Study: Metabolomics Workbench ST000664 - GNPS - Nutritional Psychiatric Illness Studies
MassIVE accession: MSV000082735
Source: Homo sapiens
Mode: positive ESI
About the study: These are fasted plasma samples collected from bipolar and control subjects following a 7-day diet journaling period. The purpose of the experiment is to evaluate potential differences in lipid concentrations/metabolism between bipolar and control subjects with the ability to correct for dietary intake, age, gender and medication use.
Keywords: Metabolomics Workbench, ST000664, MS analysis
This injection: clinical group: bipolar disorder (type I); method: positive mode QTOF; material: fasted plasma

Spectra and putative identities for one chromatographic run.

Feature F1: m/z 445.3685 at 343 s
137.0603:3% C8H9O2+
139.0766:12% C8H11O2+
163.1485:3% C12H19+
165.0541:2% C9H9O3+
165.0901:3%
193.0868:3% C11H13O3+
289.2921:6%
307.2986:11% C21H39O+
399.3557:2%
403.3590:3% C27H47O2+
417.3738:12% C28H49O2+
427.3575:9% C29H47O2+
428.3675:5% C29H48O2+•
445.3673:100% C29H49O3+ precursor
Interpretation: Composition C29H49O3+; not identified further. (p = 0.98).
Structure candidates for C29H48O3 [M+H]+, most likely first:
  CC(=CCC1=C(C)C(=O)C2(C)OC2(C)C1=O)CCCC(C)CCCC(C)CCCC(C)C 6%
  Cc1c(C)c2c(c(C=O)c1O)CCC(C)(CCCC(C)CCCC(C)CCCC(C)C)O2 4%
  none of these 90%

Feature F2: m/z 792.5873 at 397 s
184.0737:30% C5H15NO4P+
607.5560:2%
651.5314:12%
734.5666:59% C44H79O6P+•
790.0402:1%
792.5855:100% C46H83NO7P+ precursor
Interpretation: ether phosphatidylcholine; PC O-38:6; C46H82NO7P; [M+H]+. Only the total of carbons and double bonds is known.

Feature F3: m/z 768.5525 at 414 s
184.0737:40% C5H15NO4P+
627.5330:100% C41H71O4+
Interpretation: Composition C43H79NO8P+; not identified further. Likely class: Glycerophospholipids. (p = 0.96)

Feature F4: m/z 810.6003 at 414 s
86.0985:2%
125.0011:5% C2H6O4P+
184.0739:44% C5H15NO4P+
184.8516:2%
184.8662:1%
184.9635:3%
185.0696:3%
185.1700:3%
506.3594:2%
524.3707:5% C26H55NO7P+
526.3273:2% C28H49NO6P+
627.5305:1%
808.0028:11%
810.5928:100%
Interpretation: phosphatidylcholine; PC 38:4; C46H84NO8P; [M+H]+. Only the total of carbons and double bonds is known.

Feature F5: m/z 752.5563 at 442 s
203.1799:5% C15H23+
269.2273:4% C20H29+
294.3160:6% C20H40N+
307.3000:7% C21H39O+
330.2808:2% C22H36NO+
361.2741:98% C23H37O3+
392.2931:69% C20H43NO4P+
466.3267:3%
484.2822:10% C25H43NO6P+
611.5397:41%
734.5397:6%
750.1446:2%
752.5544:100% C43H79NO7P+ precursor
Interpretation: C43H78NO7P, seen as [M+H]+: PE O-38:5. (ether phosphatidylethanolamine)

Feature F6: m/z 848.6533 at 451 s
184.0736:15% C5H15NO4P+
185.0773:1%
789.6167:4% C48H86O6P+
790.6224:27% C48H87O6P+•
845.9294:1%
848.6514:100% C50H91NO7P+ precursor
Interpretation: Level 3: PC O-42:6 | C50H90NO7P | [M+H]+. Sum composition; the individual chains are not resolved.

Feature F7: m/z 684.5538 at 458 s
293.2306:4%
311.2368:6% C22H31O+
339.2885:68% C21H39O3+
341.3076:21% C21H41O3+
361.2743:4% C23H37O3+
383.3143:15% C23H43O4+
385.2728:8% C25H37O3+
411.3149:3%
425.3225:3%
649.5224:19% C43H69O4+
649.5743:100%
667.5291:19% C43H71O5+
667.5768:7%
684.5577:85% C43H74NO5+ precursor
Interpretation: Fragments are those of a diacylglycerol. Mass fits DG 18:1_22:6, C43H70O5, as [M+NH4]+. Chain lengths come from the fragments; sn-positions and double-bond positions are open.

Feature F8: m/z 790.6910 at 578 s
237.2218:2%
263.2359:3%
491.4077:18% C31H55O4+
493.4238:73% C31H57O4+
519.4393:86% C33H59O4+
545.4550:21% C35H61O4+
547.4696:46%
549.4867:2%
573.4849:58%
575.4996:5%
601.5175:10% C39H69O4+
773.6605:13%
788.1587:2%
790.6858:100% C49H92NO6+ precursor
Interpretation: triacylglycerol; TG 46:3; C49H88O6; [M+NH4]+. Only the total of carbons and double bonds is known.

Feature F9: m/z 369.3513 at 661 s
95.0875:11%
109.1028:10%
119.0870:11% C9H11+
133.1024:13% C10H13+
135.1184:25% C10H15+
147.1184:37% C11H15+
149.1337:16% C11H17+
161.1339:47% C12H17+
175.1495:20% C13H19+
215.1807:15% C16H23+
243.2124:14% C18H27+
257.2274:11% C19H29+
259.2427:11% C19H31+
369.3521:100% C27H45+ precursor
Interpretation: Composition C27H45+; not identified further. Likely class: Steroids and steroid derivatives. (p = 1.00)

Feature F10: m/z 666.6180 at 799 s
135.1168:2%
147.1162:2%
161.1326:2%
311.2910:2%
369.3512:100% C27H45+
666.6193:36% C45H80NO2+ precursor
Interpretation: CE 18:2, C45H76O2, [M+NH4]+; cholesteryl ester by its class-specific fragments. The chain is known only by its carbons and double bonds.

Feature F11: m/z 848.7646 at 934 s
549.4863:28% C35H65O4+
551.5029:8% C35H67O4+
563.4926:1%
575.5014:33% C37H67O4+
577.5177:20% C37H69O4+
603.5294:5%
831.7383:2%
848.7658:100% C53H102NO6+ precursor
Interpretation: triacylglycerol; TG 50:2; C53H98O6; [M+NH4]+. Sum composition; the individual chains are not resolved.
